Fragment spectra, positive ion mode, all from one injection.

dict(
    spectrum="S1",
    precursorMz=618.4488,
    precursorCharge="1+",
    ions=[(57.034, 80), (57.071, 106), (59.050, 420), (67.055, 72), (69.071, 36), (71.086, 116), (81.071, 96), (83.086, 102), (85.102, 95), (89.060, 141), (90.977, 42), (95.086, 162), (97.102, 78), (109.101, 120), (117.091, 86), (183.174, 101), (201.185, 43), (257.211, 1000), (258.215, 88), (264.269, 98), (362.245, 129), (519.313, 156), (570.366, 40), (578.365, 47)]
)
The ion is C33H65NO7P+. tR 3692 s.
Peak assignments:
264.269 C18H34N+
257.211 C15H29O3+
201.185 C12H25O2+
183.174 C12H23O+
117.091 C6H13O2+
109.101 C8H13+
97.102 C7H13+
95.086 C7H11+
85.102 C6H13+
83.086 C6H11+
81.071 C6H9+
71.086 C5H11+
67.055 C5H7+
59.050 C3H7O+
57.071 C4H9+
57.034 C3H5O+

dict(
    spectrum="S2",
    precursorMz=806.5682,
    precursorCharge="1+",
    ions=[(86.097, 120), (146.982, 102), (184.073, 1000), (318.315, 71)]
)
[M+H]+ of PC 38:6, C46H80NO8P. tR 3839 s.
Peak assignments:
184.073 C5H15NO4P+
86.097 C5H12N+

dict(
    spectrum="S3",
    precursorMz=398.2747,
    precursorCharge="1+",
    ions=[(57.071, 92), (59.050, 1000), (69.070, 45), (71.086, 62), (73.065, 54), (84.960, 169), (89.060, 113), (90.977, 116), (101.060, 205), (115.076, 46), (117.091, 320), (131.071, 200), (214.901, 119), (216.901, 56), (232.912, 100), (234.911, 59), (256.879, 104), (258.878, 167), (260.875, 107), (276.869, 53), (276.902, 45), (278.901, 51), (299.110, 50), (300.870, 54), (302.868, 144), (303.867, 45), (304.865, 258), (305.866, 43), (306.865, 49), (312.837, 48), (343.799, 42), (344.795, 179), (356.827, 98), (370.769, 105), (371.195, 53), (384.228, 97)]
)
Ion C18H40NO8+, likely [M+NH4]+ of C18H36O8; structure open. tR 2893 s.
Peak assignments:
131.071 C6H11O3+
117.091 C6H13O2+
115.076 C6H11O2+
101.060 C5H9O2+
89.060 C4H9O2+
73.065 C4H9O+
71.086 C5H11+
69.070 C5H9+
59.050 C3H7O+
57.071 C4H9+

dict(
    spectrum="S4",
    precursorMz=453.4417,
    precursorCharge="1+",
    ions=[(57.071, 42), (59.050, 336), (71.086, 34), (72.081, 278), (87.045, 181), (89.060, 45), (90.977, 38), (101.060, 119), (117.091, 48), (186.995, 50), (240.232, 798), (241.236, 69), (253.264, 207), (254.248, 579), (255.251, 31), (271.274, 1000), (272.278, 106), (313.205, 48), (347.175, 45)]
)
Ion C28H57N2O2+, likely [M+H]+ of C28H56N2O2; structure open. tR 2382 s.
Peak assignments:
271.274 C16H35N2O+
254.248 C16H32NO+
253.264 C16H33N2+
240.232 C15H30NO+
117.091 C6H13O2+
101.060 C5H9O2+
87.045 C4H7O2+
72.081 C4H10N+
59.050 C3H7O+
57.071 C4H9+
Possible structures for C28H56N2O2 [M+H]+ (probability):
CCCCCCCCCCCC(=O)NCCCN(C)C(=O)CCCCCCCCCCC (in silico) 5%
N-[4-(dodecanoylamino)butyl]dodecanamide, CCCCCCCCCCCC(=O)NCCCCNC(=O)CCCCCCCCCCC 5%
none of these 90%

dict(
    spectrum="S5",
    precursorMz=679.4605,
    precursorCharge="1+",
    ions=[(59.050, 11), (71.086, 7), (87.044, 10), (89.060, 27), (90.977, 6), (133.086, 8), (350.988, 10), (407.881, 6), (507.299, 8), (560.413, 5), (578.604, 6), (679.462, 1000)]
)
The ion is C33H68NaO12+. This ion alone may not settle the call. tR 1831 s.
Peak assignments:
679.462 C33H68NaO12+ (precursor)
133.086 C6H13O3+
89.060 C4H9O2+
87.044 C4H7O2+
71.086 C5H11+
59.050 C3H7O+

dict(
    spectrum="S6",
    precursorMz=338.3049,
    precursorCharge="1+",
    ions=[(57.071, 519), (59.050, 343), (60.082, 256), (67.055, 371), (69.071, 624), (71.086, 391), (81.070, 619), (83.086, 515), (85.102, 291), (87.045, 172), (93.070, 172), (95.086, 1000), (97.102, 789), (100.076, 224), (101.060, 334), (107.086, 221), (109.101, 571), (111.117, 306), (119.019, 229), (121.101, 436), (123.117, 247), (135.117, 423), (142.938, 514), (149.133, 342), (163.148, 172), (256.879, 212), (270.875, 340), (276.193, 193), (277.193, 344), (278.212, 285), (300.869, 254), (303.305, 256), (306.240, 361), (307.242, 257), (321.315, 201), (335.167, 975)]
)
The ion is C21H40NO2+. tR 2354 s.
Peak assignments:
163.148 C12H19+
149.133 C11H17+
135.117 C10H15+
123.117 C9H15+
121.101 C9H13+
111.117 C8H15+
109.101 C8H13+
107.086 C8H11+
101.060 C5H9O2+
97.102 C7H13+
95.086 C7H11+
93.070 C7H9+
87.045 C4H7O2+
85.102 C6H13+
83.086 C6H11+
81.070 C6H9+
71.086 C5H11+
69.071 C5H9+
67.055 C5H7+
59.050 C3H7O+
57.071 C4H9+

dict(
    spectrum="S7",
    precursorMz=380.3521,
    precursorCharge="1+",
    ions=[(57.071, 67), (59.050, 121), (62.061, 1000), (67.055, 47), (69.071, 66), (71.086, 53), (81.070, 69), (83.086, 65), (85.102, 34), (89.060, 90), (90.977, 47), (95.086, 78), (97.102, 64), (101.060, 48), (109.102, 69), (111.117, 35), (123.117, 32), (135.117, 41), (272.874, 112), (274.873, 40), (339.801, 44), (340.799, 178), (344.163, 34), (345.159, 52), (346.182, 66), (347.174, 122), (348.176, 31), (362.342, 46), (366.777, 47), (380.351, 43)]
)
[M+H]+ of NAE 22:2, C24H45NO2 (rule-based lipid annotation). tR 2140 s.
Peak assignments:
380.351 C24H46NO2+ (precursor)
362.342 C24H44NO+ (loss of H2O)
135.117 C10H15+
109.102 C8H13+
101.060 C5H9O2+
97.102 C7H13+
95.086 C7H11+
83.086 C6H11+
81.070 C6H9+
71.086 C5H11+
69.071 C5H9+
67.055 C5H7+
62.061 C2H8NO+
59.050 C3H7O+
57.071 C4H9+

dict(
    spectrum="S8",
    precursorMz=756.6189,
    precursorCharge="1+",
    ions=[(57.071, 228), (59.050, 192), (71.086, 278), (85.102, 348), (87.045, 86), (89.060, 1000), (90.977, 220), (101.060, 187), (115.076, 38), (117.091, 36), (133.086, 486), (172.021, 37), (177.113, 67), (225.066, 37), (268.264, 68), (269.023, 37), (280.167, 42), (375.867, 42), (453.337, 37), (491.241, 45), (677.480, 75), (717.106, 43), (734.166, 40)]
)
Ion C40H86NO11+, likely [M+NH4]+ of C40H82O11; structure open. Likely class: Organooxygen compounds. tR 2526 s.
Peak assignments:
268.264 C17H34NO+
101.060 C5H9O2+
87.045 C4H7O2+
85.102 C6H13+
71.086 C5H11+
59.050 C3H7O+
57.071 C4H9+
Possible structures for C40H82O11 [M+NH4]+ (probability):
CCCCCCCCCCCCCCCCCCCCOCCOCCOCCOCCOCCOCCOCCOCCOCCOCCO (in silico) 15%
CC(C)CCCC(C)CCCC(C)CCCC(C)CCOCCOCCOCCOCCOCCOCCOCCOCCOCCOCCO 12%
CCCCCCCCCCCCCCCCCCOCCOCCOCCOCCOCCOCCOCCOCCOCCOCCOCC 5%
CCCCCCCCCCOCCOCCOCCOCCOCCOCCOCCOCCOCCOCCOCCCCCCCCCC 3%
none of these 65%

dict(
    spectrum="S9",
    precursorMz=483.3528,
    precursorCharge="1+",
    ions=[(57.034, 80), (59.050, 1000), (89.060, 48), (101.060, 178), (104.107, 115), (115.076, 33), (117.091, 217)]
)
The ion is C24H51O9+. tR 1769 s.
Peak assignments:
117.091 C6H13O2+
101.060 C5H9O2+
89.060 C4H9O2+
59.050 C3H7O+
57.034 C3H5O+

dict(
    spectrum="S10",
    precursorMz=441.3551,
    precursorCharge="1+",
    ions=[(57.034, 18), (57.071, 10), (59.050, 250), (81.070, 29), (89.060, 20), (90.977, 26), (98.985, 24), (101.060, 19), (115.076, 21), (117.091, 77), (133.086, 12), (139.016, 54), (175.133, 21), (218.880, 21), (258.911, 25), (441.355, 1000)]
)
Ion C24H50NaO5+, likely [M+Na]+ of C24H50O5; structure open. This ion alone may not settle the call. tR 2182 s.
Peak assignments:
441.355 C24H50NaO5+ (precursor)
175.133 C9H19O3+
117.091 C6H13O2+
115.076 C6H11O2+
101.060 C5H9O2+
81.070 C6H9+
59.050 C3H7O+
57.034 C3H5O+

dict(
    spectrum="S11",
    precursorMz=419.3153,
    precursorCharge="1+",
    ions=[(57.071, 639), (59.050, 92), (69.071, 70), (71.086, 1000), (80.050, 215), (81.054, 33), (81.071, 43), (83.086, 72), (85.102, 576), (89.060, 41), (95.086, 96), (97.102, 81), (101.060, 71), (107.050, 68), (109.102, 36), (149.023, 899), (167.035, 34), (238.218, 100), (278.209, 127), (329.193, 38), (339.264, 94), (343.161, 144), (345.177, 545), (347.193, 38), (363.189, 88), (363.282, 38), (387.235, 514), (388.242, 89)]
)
Ion C26H43O4+, likely [M+H]+ of C26H42O4; structure open. tR 2380 s.
Peak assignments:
149.023 C8H5O3+
107.050 C7H7O+
101.060 C5H9O2+
97.102 C7H13+
95.086 C7H11+
85.102 C6H13+
83.086 C6H11+
81.071 C6H9+
71.086 C5H11+
69.071 C5H9+
59.050 C3H7O+
57.071 C4H9+
Possible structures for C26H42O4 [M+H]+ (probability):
Maxacalcitol, C=C1C(=CC=C2CCCC3(C)C2CCC3C(C)OCCC(C)(C)O)CC(O)CC1O 35%
Diisononyl phthalate, CC(C)CCCCCCOC(=O)c1ccccc1C(=O)OCCCCCCC(C)C 7%
Octyl decyl phthalate, CCCCCCCCCCOC(=O)c1ccccc1C(=O)OCCCCCCCC 4%
none of these 54%

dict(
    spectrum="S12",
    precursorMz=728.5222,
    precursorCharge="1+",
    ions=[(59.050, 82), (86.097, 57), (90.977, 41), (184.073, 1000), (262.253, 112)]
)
PC 32:3, C40H74NO8P, [M+H]+; phosphatidylcholine by its class-specific fragments. Sum composition; the individual chains are not resolved. tR 3128 s.
Peak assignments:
262.253 C18H32N+
184.073 C5H15NO4P+
86.097 C5H12N+
59.050 C3H7O+

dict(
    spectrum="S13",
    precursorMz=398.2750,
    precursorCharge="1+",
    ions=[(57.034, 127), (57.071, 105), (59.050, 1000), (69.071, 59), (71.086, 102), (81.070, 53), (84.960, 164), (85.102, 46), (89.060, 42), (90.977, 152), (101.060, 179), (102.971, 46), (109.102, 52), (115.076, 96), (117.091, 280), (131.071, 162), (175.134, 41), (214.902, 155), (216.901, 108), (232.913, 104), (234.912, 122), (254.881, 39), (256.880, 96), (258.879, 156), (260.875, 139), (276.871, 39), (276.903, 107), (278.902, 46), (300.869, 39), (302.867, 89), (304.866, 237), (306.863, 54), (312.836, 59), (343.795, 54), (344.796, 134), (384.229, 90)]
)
Ion C18H40NO8+, likely [M+NH4]+ of C18H36O8; structure open. tR 2843 s.
Peak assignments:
175.134 C9H19O3+
131.071 C6H11O3+
117.091 C6H13O2+
115.076 C6H11O2+
109.102 C8H13+
101.060 C5H9O2+
89.060 C4H9O2+
85.102 C6H13+
81.070 C6H9+
71.086 C5H11+
69.071 C5H9+
59.050 C3H7O+
57.071 C4H9+
57.034 C3H5O+

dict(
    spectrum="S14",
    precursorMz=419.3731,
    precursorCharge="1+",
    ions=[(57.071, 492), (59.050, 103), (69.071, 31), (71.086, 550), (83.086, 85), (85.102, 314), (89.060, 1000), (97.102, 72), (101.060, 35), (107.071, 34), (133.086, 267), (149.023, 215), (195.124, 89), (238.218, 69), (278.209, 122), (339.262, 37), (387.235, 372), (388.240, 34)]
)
Ion C24H51O5+, likely [M+H]+ of C24H50O5; structure open. Likely class: Organooxygen compounds. tR 2177 s.
Peak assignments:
195.124 C8H19O5+
97.102 C7H13+
85.102 C6H13+
83.086 C6H11+
71.086 C5H11+
59.050 C3H7O+
57.071 C4H9+
Possible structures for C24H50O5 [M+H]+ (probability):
2-[2-[2-(2-hexadecoxyethoxy)ethoxy]ethoxy]ethanol, CCCCCCCCCCCCCCCCOCCOCCOCCOCCO 49%
none of these 51%

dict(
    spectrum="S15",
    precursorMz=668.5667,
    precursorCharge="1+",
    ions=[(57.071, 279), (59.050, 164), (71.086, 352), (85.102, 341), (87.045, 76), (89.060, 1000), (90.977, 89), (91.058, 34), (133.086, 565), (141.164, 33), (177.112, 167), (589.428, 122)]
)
Ion C36H78NO9+, likely [M+NH4]+ of C36H74O9; structure open. Likely class: Organooxygen compounds. tR 2552 s.
Peak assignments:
87.045 C4H7O2+
85.102 C6H13+
71.086 C5H11+
59.050 C3H7O+
57.071 C4H9+

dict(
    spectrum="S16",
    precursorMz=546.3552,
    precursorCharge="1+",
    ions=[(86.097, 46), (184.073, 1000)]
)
The ion is C28H53NO7P+. tR 1418 s.
Peak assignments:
184.073 C5H15NO4P+
86.097 C5H12N+

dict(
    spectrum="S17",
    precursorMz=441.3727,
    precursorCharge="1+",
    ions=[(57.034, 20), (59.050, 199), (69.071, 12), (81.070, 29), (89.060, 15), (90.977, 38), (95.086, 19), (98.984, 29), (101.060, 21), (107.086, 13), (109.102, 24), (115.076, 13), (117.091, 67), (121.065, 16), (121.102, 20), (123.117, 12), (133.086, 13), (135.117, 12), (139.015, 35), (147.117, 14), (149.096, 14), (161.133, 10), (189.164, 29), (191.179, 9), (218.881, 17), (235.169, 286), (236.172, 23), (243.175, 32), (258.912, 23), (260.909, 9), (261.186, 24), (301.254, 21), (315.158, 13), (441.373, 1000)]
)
Ion C30H49O2+, likely [M+H]+ of C30H48O2; structure open. tR 3425 s.
Peak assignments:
441.373 C30H49O2+ (precursor)
301.254 C21H33O+
261.186 C17H25O2+
243.175 C17H23O+
235.169 C15H23O2+
189.164 C14H21+
149.096 C10H13O+
147.117 C11H15+
135.117 C10H15+
123.117 C9H15+
121.102 C9H13+
121.065 C8H9O+
117.091 C6H13O2+
115.076 C6H11O2+
109.102 C8H13+
107.086 C8H11+
101.060 C5H9O2+
95.086 C7H11+
81.070 C6H9+
69.071 C5H9+
59.050 C3H7O+
57.034 C3H5O+
Possible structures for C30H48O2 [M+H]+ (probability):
11-oxo-beta-amyrin, CC1(C)CCC2(C)CCC3(C)C(=CC(=O)C4C5(C)CCC(O)C(C)(C)C5CCC43C)C2C1 11%
11-oxo-alpha-amyrin, CC1CCC2(C)CCC3(C)C(=CC(=O)C4C5(C)CCC(O)C(C)(C)C5CCC43C)C2C1C 9%
none of these 80%

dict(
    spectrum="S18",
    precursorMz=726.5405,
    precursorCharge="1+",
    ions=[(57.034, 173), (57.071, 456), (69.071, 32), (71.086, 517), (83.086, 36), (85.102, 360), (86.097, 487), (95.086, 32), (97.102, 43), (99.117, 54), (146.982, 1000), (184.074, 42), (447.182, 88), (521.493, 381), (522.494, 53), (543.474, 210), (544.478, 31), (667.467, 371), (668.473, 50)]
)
Ion C39H78NNaO7P+, likely [M+Na]+ of C39H78NO7P; structure open. tR 3834 s.
Peak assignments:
146.982 C2H5NaO4P+
99.117 C7H15+
97.102 C7H13+
86.097 C5H12N+
85.102 C6H13+
71.086 C5H11+
57.071 C4H9+
57.034 C3H5O+

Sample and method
Organism or sample type: Bathymodiolus gladius
Instrument: Q Exactive
Preparation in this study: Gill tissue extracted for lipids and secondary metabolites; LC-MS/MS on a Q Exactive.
Material: gill tissue
Title: Bathymodiolus comp
